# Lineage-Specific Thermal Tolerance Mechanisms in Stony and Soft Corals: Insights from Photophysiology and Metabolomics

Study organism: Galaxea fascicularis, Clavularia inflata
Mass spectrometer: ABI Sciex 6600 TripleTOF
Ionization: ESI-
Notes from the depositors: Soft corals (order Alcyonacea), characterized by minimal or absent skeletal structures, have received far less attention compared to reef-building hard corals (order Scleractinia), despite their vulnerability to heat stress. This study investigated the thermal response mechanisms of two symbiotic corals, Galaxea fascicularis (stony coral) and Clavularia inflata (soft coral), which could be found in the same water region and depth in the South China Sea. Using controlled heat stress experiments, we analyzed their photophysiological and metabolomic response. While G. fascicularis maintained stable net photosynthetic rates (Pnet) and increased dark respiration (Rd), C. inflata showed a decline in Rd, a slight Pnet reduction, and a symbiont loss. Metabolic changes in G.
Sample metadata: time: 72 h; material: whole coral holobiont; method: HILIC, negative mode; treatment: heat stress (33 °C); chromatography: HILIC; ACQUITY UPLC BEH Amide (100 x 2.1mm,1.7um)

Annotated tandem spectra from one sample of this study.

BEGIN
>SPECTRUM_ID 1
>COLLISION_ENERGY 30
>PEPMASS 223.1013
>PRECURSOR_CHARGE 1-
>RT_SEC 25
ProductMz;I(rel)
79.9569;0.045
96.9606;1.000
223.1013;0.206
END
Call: Likely formula C9H20O4S ([M-H]-, ion C9H19O4S-). Likely class: Organic sulfuric acids and derivatives. Confidence 0.99.
Assigned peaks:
96.9606 HO4S-
223.1013 C9H19O4S- precursor
Structure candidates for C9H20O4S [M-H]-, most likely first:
Monononyl sulfate, CCCCCCCCCOS(=O)(=O)O: 11%
7-methyloctyl hydrogen sulfate, CC(C)CCCCCCOS(=O)(=O)O: 3%
3-methyloctyl hydrogen sulfate, CCCCCC(C)CCOS(=O)(=O)O: 3%
something else: 83%

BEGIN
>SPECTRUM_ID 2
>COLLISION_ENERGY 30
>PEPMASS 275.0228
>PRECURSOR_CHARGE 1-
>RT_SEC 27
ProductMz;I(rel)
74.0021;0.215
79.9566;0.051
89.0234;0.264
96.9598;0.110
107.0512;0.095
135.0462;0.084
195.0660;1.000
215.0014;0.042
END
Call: Likely formula C10H12O7S ([M-H]-, ion C10H11O7S-). Confidence 0.99.
Assigned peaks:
89.0234 C3H5O3-
96.9598 HO4S-
195.0660 C10H11O4- (SO3 lost)
215.0014 C8H7O5S- (C2H4O2 lost)
Structure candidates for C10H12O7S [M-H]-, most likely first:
COC(=O)C(O)Cc1ccc(OS(=O)(=O)O)cc1 (in silico): 16%
something else: 84%

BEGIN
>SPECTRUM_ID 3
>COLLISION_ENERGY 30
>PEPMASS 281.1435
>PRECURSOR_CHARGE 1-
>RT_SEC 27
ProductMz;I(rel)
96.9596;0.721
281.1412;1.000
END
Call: Likely formula C12H26O5S ([M-H]-, ion C12H25O5S-). Likely class: Organic sulfuric acids and derivatives. Confidence 0.99.
Assigned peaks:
96.9596 HO4S-
281.1412 C12H25O5S- precursor
Structure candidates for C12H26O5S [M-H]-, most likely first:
12-hydroxydodecyl hydrogen sulfate, O=S(=O)(O)OCCCCCCCCCCCCO: 12%
2-hydroxydodecyl hydrogen sulfate, CCCCCCCCCCC(O)COS(=O)(=O)O: 6%
something else: 82%

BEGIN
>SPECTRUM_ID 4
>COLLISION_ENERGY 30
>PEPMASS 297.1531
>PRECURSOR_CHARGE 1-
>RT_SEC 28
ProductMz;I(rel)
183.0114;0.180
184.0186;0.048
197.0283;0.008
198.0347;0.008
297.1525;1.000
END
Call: Likely formula C16H26O3S ([M-H]-, ion C16H25O3S-). Confidence 1.00.
Assigned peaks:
183.0114 C8H7O3S-
184.0186 C8H8O3S-•
197.0283 C9H9O3S-
297.1525 C16H25O3S- precursor
Structure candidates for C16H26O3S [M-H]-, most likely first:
4-decan-3-ylbenzenesulfonic acid, CCCCCCCC(CC)c1ccc(S(=O)(=O)O)cc1: 19%
4-decan-2-ylbenzenesulfonic acid, CCCCCCCCC(C)c1ccc(S(=O)(=O)O)cc1: 7%
4-decylbenzenesulfonic acid, CCCCCCCCCCc1ccc(S(=O)(=O)O)cc1: 5%
4-decan-5-ylbenzenesulfonic acid, CCCCCC(CCCC)c1ccc(S(=O)(=O)O)cc1: 4%
C10-LAS, CCCCCCC(CCC)c1ccc(S(=O)(=O)O)cc1: 4%
something else: 61%

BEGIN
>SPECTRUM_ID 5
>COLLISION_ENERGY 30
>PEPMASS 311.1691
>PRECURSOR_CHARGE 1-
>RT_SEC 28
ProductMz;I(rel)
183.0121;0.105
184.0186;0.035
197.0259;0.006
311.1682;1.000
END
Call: Likely formula C17H28O3S ([M-H]-, ion C17H27O3S-). Likely class: Benzene and substituted derivatives. Confidence 0.99.
Assigned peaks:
183.0121 C8H7O3S-
184.0186 C8H8O3S-•
311.1682 C17H27O3S- precursor
Structure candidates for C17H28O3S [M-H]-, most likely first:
4-undecan-3-ylbenzenesulfonic acid, CCCCCCCCC(CC)c1ccc(S(=O)(=O)O)cc1: 13%
4-undecan-6-ylbenzenesulfonic acid, CCCCCC(CCCCC)c1ccc(S(=O)(=O)O)cc1: 11%
C11-LAS, CCCCCCC(CCCC)c1ccc(S(=O)(=O)O)cc1: 7%
4-undecan-2-ylbenzenesulfonic acid, CCCCCCCCCC(C)c1ccc(S(=O)(=O)O)cc1: 7%
something else: 62%

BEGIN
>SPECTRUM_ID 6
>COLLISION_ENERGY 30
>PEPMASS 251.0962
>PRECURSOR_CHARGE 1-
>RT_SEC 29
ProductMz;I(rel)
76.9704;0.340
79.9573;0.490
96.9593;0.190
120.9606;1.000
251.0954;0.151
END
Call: Likely formula C10H20O5S ([M-H]-, ion C10H19O5S-). Likely class: Organic sulfonic acids and derivatives. Confidence 0.99.
Assigned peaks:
76.9704 CHO2S-
96.9593 HO4S-
120.9606 C2HO4S-
251.0954 C10H19O5S- precursor
Structure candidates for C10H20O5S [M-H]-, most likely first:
2-octoxy-2-oxoethanesulfonic acid, CCCCCCCCOC(=O)CS(=O)(=O)O: 47%
2-(6-methylheptoxy)-2-oxoethanesulfonic acid, CC(C)CCCCCOC(=O)CS(=O)(=O)O: 6%
CCCCC(CC)COC(=O)CS(=O)(=O)O (in silico): 5%
something else: 42%

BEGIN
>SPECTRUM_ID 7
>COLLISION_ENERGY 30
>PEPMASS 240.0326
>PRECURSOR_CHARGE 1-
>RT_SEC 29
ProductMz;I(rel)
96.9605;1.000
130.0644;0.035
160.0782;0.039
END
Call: Likely formula C10H11NO4S ([M-H]-, ion C10H10NO4S-). Confidence 1.00.
Assigned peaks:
96.9605 HO4S-
Structure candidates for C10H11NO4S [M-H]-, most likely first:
O=S(=O)(O)OCCc1c[nH]c2ccccc12 (in silico): 11%
O=S(=O)(O)OCCc1cc2ccccc2[nH]1 (in silico): 5%
something else: 84%

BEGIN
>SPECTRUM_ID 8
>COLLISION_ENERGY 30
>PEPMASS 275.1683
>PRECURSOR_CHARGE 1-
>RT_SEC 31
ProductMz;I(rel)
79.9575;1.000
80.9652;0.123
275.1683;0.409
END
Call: Likely formula C14H28O3S ([M-H]-, ion C14H27O3S-). Likely class: Organic sulfonic acids and derivatives. Confidence 1.00.
Assigned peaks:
80.9652 HO3S-
275.1683 C14H27O3S- precursor
Structure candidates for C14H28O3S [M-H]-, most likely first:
tetradec-1-ene-1-sulfonic acid, CCCCCCCCCCCCC=CS(=O)(=O)O: 44%
something else: 56%

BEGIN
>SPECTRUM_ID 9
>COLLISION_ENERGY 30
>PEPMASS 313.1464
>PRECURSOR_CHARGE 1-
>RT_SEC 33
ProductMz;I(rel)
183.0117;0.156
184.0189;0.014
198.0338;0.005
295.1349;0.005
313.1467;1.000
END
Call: Likely formula C16H26O4S ([M-H]-, ion C16H25O4S-). Likely class: Benzene and substituted derivatives. Confidence 0.98.
Assigned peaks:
183.0117 C8H7O3S-
313.1467 C16H25O4S- precursor

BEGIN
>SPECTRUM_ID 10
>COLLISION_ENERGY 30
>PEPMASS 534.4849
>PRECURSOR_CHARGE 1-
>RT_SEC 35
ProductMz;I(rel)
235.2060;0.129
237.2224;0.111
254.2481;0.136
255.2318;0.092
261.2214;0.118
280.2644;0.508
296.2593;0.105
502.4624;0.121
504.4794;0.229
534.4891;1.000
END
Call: The ion is C34H64NO3-. Confidence 1.00.
Assigned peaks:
235.2060 C16H27O-
237.2224 C16H29O-
254.2481 C16H32NO-
255.2318 C16H31O2-
261.2214 C18H29O-
280.2644 C18H34NO-
296.2593 C18H34NO2-
502.4624 C33H60NO2- (CH4O lost)
504.4794 C33H62NO2- (CH2O lost)
534.4891 C34H64NO3- precursor

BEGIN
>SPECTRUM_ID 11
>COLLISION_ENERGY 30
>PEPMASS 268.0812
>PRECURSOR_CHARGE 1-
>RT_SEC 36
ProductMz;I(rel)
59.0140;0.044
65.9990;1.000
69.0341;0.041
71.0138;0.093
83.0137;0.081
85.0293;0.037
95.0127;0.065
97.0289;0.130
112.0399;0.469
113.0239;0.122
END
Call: Ion formula probably C12H14NO6-. This ion alone may not settle the call. Confidence 0.65.
Assigned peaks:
59.0140 C2H3O2-
65.9990 C3NO-
69.0341 C4H5O-
71.0138 C3H3O2-
83.0137 C4H3O2-
95.0127 C5H3O2-
97.0289 C5H5O2-
112.0399 C5H6NO2-
113.0239 C5H5O3-

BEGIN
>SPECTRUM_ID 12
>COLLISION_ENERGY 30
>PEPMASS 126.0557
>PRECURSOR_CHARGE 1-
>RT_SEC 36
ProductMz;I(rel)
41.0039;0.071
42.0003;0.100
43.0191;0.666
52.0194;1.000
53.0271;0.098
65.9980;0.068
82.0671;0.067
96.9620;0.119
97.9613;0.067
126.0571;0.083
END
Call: The ion is C6H8NO2-. Confidence 0.99.
Assigned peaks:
41.0039 C2HO- (C4H7NO lost)
43.0191 C2H3O- (C4H5NO lost)
52.0194 C3H2N- (C3H6O2 lost)
65.9980 C3NO- (C3H8O lost)
126.0571 C6H8NO2- precursor

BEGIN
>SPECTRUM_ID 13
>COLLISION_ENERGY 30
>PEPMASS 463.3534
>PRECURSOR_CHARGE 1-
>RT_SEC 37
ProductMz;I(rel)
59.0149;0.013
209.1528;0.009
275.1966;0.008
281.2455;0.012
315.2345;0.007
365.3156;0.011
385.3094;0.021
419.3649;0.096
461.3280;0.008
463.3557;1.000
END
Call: Ion C27H47N2O4-; neutral C27H48N2O4, RDBE 5; structure open.
Assigned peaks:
275.1966 C13H27N2O4-
365.3156 C22H41N2O2- (C5H6O2 lost)
385.3094 C26H41O2- (CH6N2O2 lost)
419.3649 C26H47N2O2- (CO2 lost)
463.3557 C27H47N2O4- precursor

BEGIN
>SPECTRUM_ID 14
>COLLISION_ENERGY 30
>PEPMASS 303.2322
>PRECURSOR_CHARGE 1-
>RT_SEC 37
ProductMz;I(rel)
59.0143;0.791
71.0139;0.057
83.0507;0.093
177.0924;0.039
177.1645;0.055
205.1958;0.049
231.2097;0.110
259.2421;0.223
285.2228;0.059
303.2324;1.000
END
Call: The ion is C20H31O2-. Likely class: Fatty Acyls. Possibly formed in the source. Confidence 1.00.
Assigned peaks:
59.0143 C2H3O2-
71.0139 C3H3O2-
83.0507 C5H7O-
177.0924 C11H13O2-
177.1645 C13H21-
205.1958 C15H25- (C5H6O2 lost)
259.2421 C19H31- (CO2 lost)
285.2228 C20H29O- (H2O lost)
303.2324 C20H31O2- precursor

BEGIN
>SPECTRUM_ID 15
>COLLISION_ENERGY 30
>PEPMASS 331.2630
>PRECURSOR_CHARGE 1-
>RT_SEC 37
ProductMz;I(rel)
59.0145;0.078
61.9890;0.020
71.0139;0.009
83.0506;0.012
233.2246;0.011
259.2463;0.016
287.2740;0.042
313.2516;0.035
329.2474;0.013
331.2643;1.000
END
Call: The ion is C22H35O2-. Likely class: Fatty Acyls. Confidence 1.00.
Assigned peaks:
59.0145 C2H3O2-
71.0139 C3H3O2-
83.0506 C5H7O-
287.2740 C21H35- (CO2 lost)
313.2516 C22H33O- (H2O lost)
331.2643 C22H35O2- precursor

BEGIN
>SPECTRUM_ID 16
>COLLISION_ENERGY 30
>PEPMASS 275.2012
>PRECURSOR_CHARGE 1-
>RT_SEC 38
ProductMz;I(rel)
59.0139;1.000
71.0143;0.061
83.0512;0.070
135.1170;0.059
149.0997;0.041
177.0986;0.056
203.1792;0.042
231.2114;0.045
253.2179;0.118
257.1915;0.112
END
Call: The ion is C18H27O2-. Likely class: Fatty Acyls. Confidence 0.99.
Assigned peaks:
59.0139 C2H3O2-
71.0143 C3H3O2-
135.1170 C10H15-
203.1792 C15H23- (C3H4O2 lost)
231.2114 C17H27- (CO2 lost)
257.1915 C18H25O- (H2O lost)

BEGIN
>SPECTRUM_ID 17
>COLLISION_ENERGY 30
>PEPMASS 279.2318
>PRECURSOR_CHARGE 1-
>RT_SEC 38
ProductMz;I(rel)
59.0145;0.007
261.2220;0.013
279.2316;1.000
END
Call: The ion is C18H31O2-. Possibly formed in the source. Confidence 1.00.
Assigned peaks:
59.0145 C2H3O2-
261.2220 C18H29O- (H2O lost)
279.2316 C18H31O2- precursor

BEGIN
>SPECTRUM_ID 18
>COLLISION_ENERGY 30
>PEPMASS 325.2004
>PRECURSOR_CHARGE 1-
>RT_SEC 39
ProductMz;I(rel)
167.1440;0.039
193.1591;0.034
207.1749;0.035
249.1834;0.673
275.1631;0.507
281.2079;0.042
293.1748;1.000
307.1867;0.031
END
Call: Likely formula C18H30O5 ([M-H]-, ion C18H29O5-). Confidence 0.99.
Assigned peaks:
275.1631 C17H23O3- (CH6O2 lost)
293.1748 C17H25O4- (CH4O lost)
Structure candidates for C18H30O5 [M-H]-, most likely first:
11-(2-methoxy-3,4-dimethyl-5-oxofuran-2-yl)undecanoic acid, COC1(CCCCCCCCCCC(=O)O)OC(=O)C(C)=C1C: 19%
COC(=O)CCCCCCCCCCC1(O)OC(=O)C(C)=C1C: 5%
CCC=C(C)C=CCCCC1(OC)CC(C)C(CC(=O)O)OO1: 3%
something else: 73%

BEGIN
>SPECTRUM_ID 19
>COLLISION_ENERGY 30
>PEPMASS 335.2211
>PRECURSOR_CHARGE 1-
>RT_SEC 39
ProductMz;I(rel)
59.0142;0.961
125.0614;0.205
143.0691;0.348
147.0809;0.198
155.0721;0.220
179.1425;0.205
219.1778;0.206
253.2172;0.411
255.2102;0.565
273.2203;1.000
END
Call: The ion is C20H31O4-. Confidence 1.00.
Assigned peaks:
59.0142 C2H3O2-
125.0614 C7H9O2-
147.0809 C10H11O-
155.0721 C8H11O3-
253.2172 C16H29O2- (C4H2O2 lost)
255.2102 C19H27- (CH4O4 lost)
273.2203 C19H29O- (CH2O3 lost)

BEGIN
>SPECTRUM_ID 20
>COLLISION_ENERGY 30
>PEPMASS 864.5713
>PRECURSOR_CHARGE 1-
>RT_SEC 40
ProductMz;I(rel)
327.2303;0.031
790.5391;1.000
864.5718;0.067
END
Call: The ion is C48H83NO10P-. Confidence 0.97.
Assigned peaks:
790.5391 C45H77NO8P- (C3H6O2 lost)
864.5718 C48H83NO10P- precursor
